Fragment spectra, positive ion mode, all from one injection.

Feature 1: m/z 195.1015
195.1020 61 C11H15O3+ precursor
185.0058 5
177.0911 14 C11H13O2+ (loss of H2O)
167.1067 25 C10H15O2+ (loss of CO)
153.0546 5 C8H9O3+ (loss of C3H6)
149.0962 100 C10H13O+ (loss of CH2O2)
131.0856 38 C10H11+ (loss of CH2O2 + H2O)
121.1012 29 C9H13+ (loss of C2H2O3)
121.0648 12 C8H9O+ (loss of C3H6O2)
109.0649 7 C7H9O+ (loss of C4H6O2)
107.0856 18 C8H11+ (loss of C3H4O3)
107.0491 5 C7H7O+ (loss of C4H8O2)
105.0699 11 C8H9+ (loss of C3H6O3)
93.0699 23 C7H9+ (loss of C4H6O3)
91.0542 12 C7H7+ (loss of C4H8O3)
89.0597 4
81.0700 11 C6H9+ (loss of C5H6O3)
79.0545 9 C6H7+ (loss of C5H8O3)
69.0338 9 C4H5O+ (loss of C7H10O2)
Call: The ion is C11H15O3+. (p = 1.00). Observed at 97 s.

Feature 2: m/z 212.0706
212.0701 33 C13H10NO2+ precursor
184.0757 81 C12H10NO+ (loss of CO)
183.0678 23 C12H9NO+•
170.0601 18 C11H8NO+ (loss of C2H2O)
168.0809 100 C12H10N+ (loss of CO2)
167.0730 9
166.0654 17 C12H8N+ (loss of CH2O2)
161.0421 7
157.0642 5 C11H9O+ (loss of C2HNO)
156.0807 53 C11H10N+ (loss of C2O2)
152.0365 6
129.0701 14 C10H9+ (loss of C3HNO2)
117.0698 51
115.0545 14 C9H7+ (loss of C4H3NO2)
106.0288 84 C6H4NO+ (loss of C7H6O)
91.0542 9 C7H7+ (loss of C6H3NO2)
Call: The ion is best explained as C13H10NO2+. Observed at 102 s.

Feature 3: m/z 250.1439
250.1431 8 C14H20NO3+ precursor
233.1172 47 C14H17O3+ (loss of NH3)
215.1070 4 C14H15O2+ (loss of H2O + NH3)
204.1384 36 C13H18NO+ (loss of CH2O2)
194.0811 43 C10H12NO3+ (piece *Cc1cc(CC(N)C(=O)O)ccc1O)
191.1067 100 C12H15O2+ (loss of C2H5NO)
187.1115 14 C13H15O+ (loss of CH5NO2)
177.0547 19 C10H9O3+ (loss of C4H11N)
159.0444 8
149.0599 5 C9H9O2+ (loss of C5H11NO)
148.0757 27 C9H10NO+ (loss of C5H10O2)
136.0759 10 C8H10NO+ tyrosine immonium
135.0439 26 C8H7O2+ (loss of C6H13NO)
133.0647 6 C9H9O+ (loss of C5H11NO2)
107.0492 8 C7H7O+ hydroxybenzyl
69.0703 28 C5H9+ (piece *CC=C(C)C)
Call: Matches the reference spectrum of 3-dimethylallyl-l-tyrosine. Formula C14H19NO3, ion [M+H]+, structure CC(C)=CCc1cc(CC(N)C(=O)O)ccc1O. Class: Organic acids and derivatives > Carboxylic acids and derivatives. Observed at 103 s.

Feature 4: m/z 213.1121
195.1312 13
195.1015 44 C11H15O3+ (loss of H2O)
185.0946 7
185.0788 29
184.0724 12 C9H12O4+•
177.0909 41 C11H13O2+ (loss of 2 H2O)
169.0843 45
167.1066 21 C10H15O2+ (loss of CH2O2)
164.0538 7
157.0840 24
156.1980 8
153.0537 8 C8H9O3+ (loss of C3H8O)
149.0962 100 C10H13O+ (loss of CH2O2 + H2O)
145.0430 10
133.1010 7 C10H13+ (loss of CH4O4)
131.0858 49 C10H11+ (loss of CH6O4)
129.0480 11
123.9746 7
121.1010 34 C9H13+ (loss of C2H4O4)
121.0649 11 C8H9O+ (loss of C3H8O3)
119.0494 9 C8H7O+ (loss of C3H10O3)
118.0727 17
117.0701 8 C9H9+ (loss of C2H8O4)
109.0650 14 C7H9O+ (loss of C4H8O3)
107.0855 27 C8H11+ (loss of C3H6O4)
107.0321 15
106.0289 15
105.0699 24 C8H9+ (loss of C3H8O4)
95.0489 8 C6H7O+ (loss of C5H10O3)
93.0699 22 C7H9+ (loss of C4H8O4)
91.0544 17 C7H7+ (loss of C4H10O4)
90.0069 7
88.0758 23
81.0700 9 C6H9+ (loss of C5H8O4)
70.0655 7
69.0337 9 C4H5O+ (loss of C7H12O3)
Call: The ion is C11H17O4+. (p = 0.99). Observed at 105 s.

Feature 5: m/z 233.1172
233.1172 63 C14H17O3+ precursor
191.1066 100 C12H15O2+ (loss of C2H2O)
187.1118 11 C13H15O+ (loss of CH2O2)
177.0544 11 C10H9O3+ (loss of C4H8)
172.9526 5
159.0441 5 C10H7O2+ (loss of C4H10O)
135.0439 32 C8H7O2+ (loss of C6H10O)
133.0646 5 C9H9O+ (loss of C5H8O2)
131.0856 5 C10H11+ (loss of C4H6O3)
107.0490 9 C7H7O+ (loss of C7H10O2)
69.0702 9 C5H9+ (loss of C9H8O3)
Call: The ion is C14H17O3+. (p = 0.99). Observed at 108 s.

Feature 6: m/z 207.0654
207.0651 52 C11H11O4+ precursor
192.0416 24 C10H8O4+•
179.0700 6 C10H11O3+ (loss of CO)
175.0389 100 C10H7O3+ (loss of CH4O)
164.0465 4
157.0398 7
147.0440 68 C9H7O2+ coumaroyl acylium
119.0491 72 C8H7O+ (loss of C3H4O3)
91.0542 35 C7H7+ benzyl/tropylium
Call: [M+H-H2O]+, C11H12O5, C(=O)(O)C=Cc1cc(OC)c(O)c(OC)c1, Sinapic acid [level 2]. Observed at 138 s.

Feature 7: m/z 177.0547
177.0546 24 C10H9O3+ precursor
149.0598 100 C9H9O2+ (loss of CO)
131.0491 6 C9H7O+ (loss of CH2O2)
121.0648 8 C8H9O+ (loss of C2O2)
105.0699 4 C8H9+ (loss of C2O3)
103.0542 12 C8H7+ (loss of C2H2O3)
Call: The ion is C10H9O3+. Class: Benzofurans. (p = 1.00). Observed at 139 s.

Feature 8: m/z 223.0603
223.0602 69 C11H11O5+ precursor
208.0366 10 C10H8O5+•
195.0652 43 C10H11O4+ (loss of CO)
181.0495 6 C9H9O4+ (loss of C2H2O)
180.0414 38 C9H8O4+•
177.0544 6 C10H9O3+ (loss of CH2O2)
167.0705 20 C9H11O3+ (loss of C2O2)
163.0390 100 C9H7O3+ (loss of C2H4O2)
162.0314 7
161.0595 5 C10H9O2+ (loss of CH2O3)
153.0545 11 C8H9O3+ (loss of C3H2O2)
149.0594 8 C9H9O2+ (loss of C2H2O3)
147.0442 9 C9H7O2+ (loss of C2H4O3)
139.0754 18 C8H11O2+ (loss of C3O3)
137.0594 5 C8H9O2+ (loss of C3H2O3)
135.0441 42 C8H7O2+ (loss of C3H4O3)
134.0362 8
125.0599 9 C7H9O2+ (loss of C4H2O3)
121.0648 11 C8H9O+ (loss of C3H2O4)
121.0284 18 C7H5O2+ (loss of C4H6O3)
119.0493 11 C8H7O+ (loss of C3H4O4)
117.0336 15 C8H5O+ (loss of C3H6O4)
111.0440 8 C6H7O2+ (loss of C5H4O3)
107.0491 20 C7H7O+ (loss of C4H4O4)
103.0539 4 C8H7+ (loss of C3H4O5)
95.0490 13 C6H7O+ (loss of C5H4O4)
91.0543 53 C7H7+ (loss of C4H4O5)
79.0545 20 C6H7+ (loss of C5H4O5)
68.9975 35 C3HO2+ (loss of C8H10O3)
67.0546 4 C5H7+ (loss of C6H4O5)
Call: The ion is C11H11O5+. (p = 1.00). Observed at 139 s.

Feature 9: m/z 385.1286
385.1264 49 C21H21O7+ precursor
353.1021 78 C20H17O6+ (loss of CH4O)
339.1229 7 C20H19O5+ (loss of CH2O2)
321.8162 6
308.1038 12 C19H16O4+•
307.0971 17 C19H15O4+ (loss of C2H6O3)
304.0926 6
279.1012 13 C18H15O3+ (loss of C3H6O4)
264.0788 7
247.0748 9 C17H11O2+ (loss of C4H10O5)
231.0645 7 C13H11O4+ (loss of C8H10O3)
223.0604 100 C11H11O5+ (loss of C10H10O2)
219.0800 7 C16H11O+ (loss of C5H10O6)
208.0732 8
195.0656 11 C10H11O4+ (loss of C11H10O3)
181.0491 7 C9H9O4+
167.0705 37 C9H11O3+
163.0397 7 C9H7O3+
162.0675 22 C10H10O2+•
151.0757 9 C9H11O2+
137.0598 61 C8H9O2+
131.0488 7 C9H7O+
107.0495 27 C7H7O+
103.0542 6 C8H7+
91.0544 12 C7H7+
68.9972 7 C3HO2+
Call: The ion is C21H21O7+. (p = 1.00). Observed at 145 s.

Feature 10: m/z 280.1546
280.1541 14 C15H22NO4+ precursor
263.1284 20 C15H19O4+ (loss of NH3)
262.1441 40 C15H20NO3+ (loss of H2O)
254.0767 7
245.1172 80 C15H17O3+ (loss of H2O + NH3)
244.1335 55 C15H18NO2+ (loss of 2 H2O)
239.0302 9
231.0607 6
227.1069 36 C15H15O2+ (loss of 2 H2O + NH3)
226.1230 5 C15H16NO+ (loss of 3 H2O)
217.1219 18 C14H17O2+ (loss of CH5NO2)
216.1384 5 C14H18NO+ (loss of CH2O2 + H2O)
213.0506 8
203.1066 50 C13H15O2+ (loss of C2H7NO2)
202.1225 9 C13H16NO+ (loss of C2H6O3)
201.0911 6
199.1119 46 C14H15O+ (loss of CH7NO3)
185.0961 100 C13H13O+ (loss of C2H9NO3)
181.1013 9 C14H13+ (loss of CH9NO4)
175.1116 12 C12H15O+ (loss of C3H7NO3)
175.0745 5
171.1168 22 C13H15+ (loss of C2H7NO4)
161.0960 13 C11H13O+ (loss of C4H9NO3)
159.0806 7 C11H11O+ (loss of C4H11NO3)
157.1013 81 C12H13+ (loss of C3H9NO4)
156.0932 5
143.0855 35 C11H11+ (loss of C4H11NO4)
140.0705 8 C7H10NO2+ (loss of C8H12O2)
138.0548 9 C7H8NO2+ (loss of C8H14O2)
125.0960 24 C8H13O+ (loss of C7H9NO3)
123.0803 22 C8H11O+ (loss of C7H11NO3)
119.0855 19 C9H11+ (loss of C6H11NO4)
112.0391 6
107.0856 9 C8H11+ (loss of C7H11NO4)
105.0702 6 C8H9+ (loss of C7H13NO4)
95.0857 6 C7H11+ (loss of C8H11NO4)
Call: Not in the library, but it fragments like Cycloheximide (CC1CC(C)C(=O)C(C(O)CC2CC(=O)NC(=O)C2)C1) offset by -2.0157 = -H2. So [M+H]+ of C15H21NO4. The link is tentative. Observed at 146 s.

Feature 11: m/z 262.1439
262.1441 64 C15H20NO3+ precursor
245.1173 60 C15H17O3+ (loss of NH3)
244.1336 93 C15H18NO2+ (loss of H2O)
227.1068 31 C15H15O2+ (loss of H2O + NH3)
226.1238 6
217.1226 9 C14H17O2+ (loss of CH3NO)
216.1395 9
203.1065 76 C13H15O2+ (loss of C2H5NO)
202.1227 13 C13H16NO+ (loss of C2H4O2)
201.1272 7 C14H17O+ (loss of CH3NO2)
201.0909 12 C13H13O2+ (loss of C2H7NO)
199.1112 50 C14H15O+ (loss of CH5NO2)
185.0960 100 C13H13O+ (loss of C2H7NO2)
184.1129 6 C13H14N+ (loss of C2H6O3)
181.1004 7 C14H13+ (loss of CH7NO3)
175.1120 13 C12H15O+ (loss of C3H5NO2)
175.0760 7 C11H11O2+ (loss of C4H9NO)
171.1161 16 C13H15+ (loss of C2H5NO3)
166.0497 9 C8H8NO3+ (loss of C7H12)
161.0964 13 C11H13O+ (loss of C4H7NO2)
159.0804 10 C11H11O+ (loss of C4H9NO2)
157.1012 55 C12H13+ (loss of C3H7NO3)
143.0857 24 C11H11+ (loss of C4H9NO3)
140.0704 11 C7H10NO2+ (loss of C8H10O)
138.0548 21 C7H8NO2+ (loss of C8H12O)
133.0645 6 C9H9O+ (loss of C6H11NO2)
123.0805 27 C8H11O+ (loss of C7H9NO2)
122.0596 5 C7H8NO+ (loss of C8H12O2)
121.0645 10 C8H9O+ (loss of C7H11NO2)
119.0857 26 C9H11+ (loss of C6H9NO3)
112.0392 9 C5H6NO2+ (loss of C10H14O)
105.0698 7 C8H9+ (loss of C7H11NO3)
97.0282 6 C5H5O2+ (loss of C10H15NO)
96.0444 8 C5H6NO+ (loss of C10H14O2)
95.0856 14 C7H11+ (loss of C8H9NO3)
95.0493 9 C6H7O+ (loss of C9H13NO2)
Call: The ion is C15H20NO3+. (p = 0.99) Co-elutes with scan 10, which gives this ion as a fragment: possibly formed in the source. Observed at 147 s.

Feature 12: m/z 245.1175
245.1169 86 C15H17O3+ precursor
228.1104 13
227.1065 40 C15H15O2+ (loss of H2O)
217.1224 10 C14H17O2+ (loss of CO)
203.1066 21 C13H15O2+ (loss of C2H2O)
201.0910 33 C13H13O2+ (loss of C2H4O)
200.1146 17
199.1118 72 C14H15O+ (loss of CH2O2)
186.0989 30
185.0961 100 C13H13O+ (loss of C2H4O2)
184.9761 7
184.0881 10 C13H12O+•
181.1013 13 C14H13+ (loss of CH2O2 + H2O)
180.9841 11
175.1118 13 C12H15O+ (loss of C3H2O2)
175.0746 14 C11H11O2+ (loss of C4H6O)
173.0959 11 C12H13O+ (loss of C3H4O2)
171.1166 26 C13H15+ (loss of C2H2O3)
166.9663 6
162.9734 7
161.0967 6 C11H13O+ (loss of C4H4O2)
159.0804 14 C11H11O+ (loss of C4H6O2)
158.1043 15
157.1012 54 C12H13+ (loss of C3H4O3)
151.0748 5 C9H11O2+ (loss of C6H6O)
145.9219 6
144.0893 6
143.0854 21 C11H11+ (loss of C4H6O3)
135.0807 25 C9H11O+ (loss of C6H6O2)
121.0289 6 C7H5O2+ (loss of C8H12O)
119.0855 8 C9H11+ (loss of C6H6O3)
97.0283 8 C5H5O2+ (loss of C10H12O)
88.9527 9
84.9598 11
79.0215 15
69.0338 6 C4H5O+ (loss of C11H12O2)
Call: The ion is C15H17O3+. (p = 0.99). Observed at 147 s.

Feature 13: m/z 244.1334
244.1333 74 C15H18NO2+ precursor
230.0814 10
227.1066 42 C15H15O2+ (loss of NH3)
216.1382 7 C14H18NO+ (loss of CO)
202.1220 11 C13H16NO+ (loss of C2H2O)
200.1069 8 C13H14NO+ (loss of C2H4O)
199.1115 47 C14H15O+ (loss of CH3NO)
185.0961 100 C13H13O+ (loss of C2H5NO)
181.1008 9 C14H13+ (loss of CH5NO2)
171.1170 20 C13H15+ (loss of C2H3NO2)
161.0964 10 C11H13O+ (loss of C4H5NO)
159.1168 5 C12H15+ (loss of C3H3NO2)
157.1013 59 C12H13+ (loss of C3H5NO2)
156.0934 5
143.0855 28 C11H11+ (loss of C4H7NO2)
119.0856 18 C9H11+ (loss of C6H7NO2)
112.0397 6 C5H6NO2+ (loss of C10H12)
Call: The ion is C15H18NO2+. (p = 0.99) Possibly an in-source product of scan 10. Observed at 148 s.

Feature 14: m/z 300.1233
254.1175 10 C16H16NO2+ (loss of CH2O2)
182.0812 42 C9H12NO3+ (loss of C8H6O)
165.0547 37 C9H9O3+ (loss of C8H9NO)
147.0442 5 C9H7O2+ (loss of C8H11NO2)
136.0757 100 C8H10NO+ (loss of C9H8O3)
123.0440 6 C7H7O2+ (loss of C10H11NO2)
119.0491 5 C8H7O+ (loss of C9H11NO3)
91.0542 29 C7H7+
Call: Likely formula C17H17NO4 ([M+H]+, ion C17H18NO4+). Class: Carboxylic acids and derivatives. (p = 0.99). Observed at 152 s.
Ranked candidates for C17H17NO4 [M+H]+: 3-(4-hydroxyphenyl)-2-[(2-phenylacetyl)amino]propanoic acid, O=C(Cc1ccccc1)NC(Cc1ccc(O)cc1)C(=O)O, p=30%; not listed, p=70%

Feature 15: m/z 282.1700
282.1704 32 C15H24NO4+ precursor
265.1443 32 C15H21O4+ (loss of NH3)
264.1591 68 C15H22NO3+ (loss of H2O)
247.1329 73 C15H19O3+ (loss of H2O + NH3)
246.1488 100 C15H20NO2+ (loss of 2 H2O)
229.1226 38 C15H17O2+ (loss of 2 H2O + NH3)
219.1383 45 C14H19O2+ (loss of CH5NO2)
218.1540 6 C14H20NO+ (loss of CH2O2 + H2O)
205.1223 17 C13H17O2+ (loss of C2H7NO2)
201.1272 18 C14H17O+ (loss of CH7NO3)
187.1117 21 C13H15O+ (loss of C2H9NO3)
186.0766 8
185.0958 18 C13H13O+ (loss of C2H11NO3)
183.1172 9 C14H15+ (loss of CH9NO4)
180.9836 13
173.1323 19 C13H17+ (loss of C2H7NO4)
169.1013 13 C13H13+ (loss of C2H11NO4)
168.0656 15 C8H10NO3+ (loss of C7H14O)
159.1171 38 C12H15+ (loss of C3H9NO4)
157.1011 19 C12H13+ (loss of C3H11NO4)
143.0860 11 C11H11+ (loss of C4H13NO4)
140.0710 10 C7H10NO2+ (loss of C8H14O2)
136.0756 15
126.0546 5
125.0962 10 C8H13O+ (piece *C1CC(C)CC(C)C1=O)
123.9143 5
123.0806 25 C8H11O+ (loss of C7H13NO3)
123.0436 9 C7H7O2+ (loss of C8H17NO2)
121.1009 8 C9H13+ (loss of C6H11NO4)
119.0853 7 C9H11+ (loss of C6H13NO4)
109.1009 7 C8H13+ (loss of C7H11NO4)
107.0855 15 C8H11+ (loss of C7H13NO4)
105.0702 6
95.0855 14 C7H11+ (loss of C8H13NO4)
53.9815 4
Call: C15H23NO4, seen as [M+H]+. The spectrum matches Cycloheximide, C1(C)CC(C)C(=O)C(C(O)CC2CC(=O)NC(=O)C2)C1 (MSI level 2). Compound class: Piperidines. Observed at 160 s.

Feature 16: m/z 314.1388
314.1386 17 C18H20NO4+ precursor
177.0546 100 C10H9O3+ feruloyl acylium
145.0284 27 C9H5O2+ (loss of C9H15NO2)
121.0648 32 C8H9O+ (piece *CCc1ccc(O)cc1)
Call: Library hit: feruloyltyramine; C18H19NO4; [M+H]+; c1cc(O)c(OC)cc1C=CC(=O)NCCc1ccc(O)cc1. Observed at 164 s.

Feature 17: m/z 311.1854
293.1749 7 C17H25O4+ (loss of H2O)
223.0966 100 C12H15O4+ (loss of C5H12O)
205.0860 5
181.0859 11 C10H13O3+ (loss of C7H14O2)
167.0704 5 C9H11O3+ (loss of C8H16O2)
165.0547 11 C9H9O3+ (loss of C8H18O2)
141.0545 24 C7H9O3+ (loss of C10H18O2)
135.1167 10 C10H15+ (loss of C7H12O5)
125.0234 7 C6H5O3+ (loss of C11H22O2)
109.1012 4 C8H13+
83.0494 4 C5H7O+
Call: The ion is C17H27O5+. (p = 0.99). Observed at 183 s.

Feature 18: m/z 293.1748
293.1743 18 C17H25O4+ precursor
275.1636 7 C17H23O3+ (loss of H2O)
250.9385 4
232.9276 9
223.0965 52 C12H15O4+ (loss of C5H10)
183.0645 5 C9H11O4+ (loss of C8H14)
181.0862 9 C10H13O3+ (loss of C7H12O)
179.0698 7 C10H11O3+ (loss of C7H14O)
167.0699 5 C9H11O3+ (loss of C8H14O)
165.0547 11 C9H9O3+ (loss of C8H16O)
153.1273 7 C10H17O+ (loss of C7H8O3)
153.0544 7 C8H9O3+ (loss of C9H16O)
141.0546 100 C7H9O3+ (loss of C10H16O)
135.1168 31 C10H15+ (loss of C7H10O4)
125.0233 17 C6H5O3+ (loss of C11H20O)
109.1011 12 C8H13+ (loss of C9H12O4)
107.0855 12 C8H11+ (loss of C9H14O4)
97.0648 7 C6H9O+ (loss of C11H16O3)
95.0855 9 C7H11+ (loss of C10H14O4)
93.0699 11 C7H9+
85.1013 4 C6H13+
83.0492 7 C5H7O+
81.0701 6 C6H9+
69.0702 15 C5H9+
67.0545 5 C5H7+
Call: The ion is C17H25O4+. (p = 1.00). Observed at 183 s.

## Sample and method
MS platform: Q Exactive
Preparation in this study: Natural product library plates analysed by LC-MS/MS, Q Exactive, positive ionisation mode.
Material: natural product library plate
Method: Q Exactive, positive mode
Title: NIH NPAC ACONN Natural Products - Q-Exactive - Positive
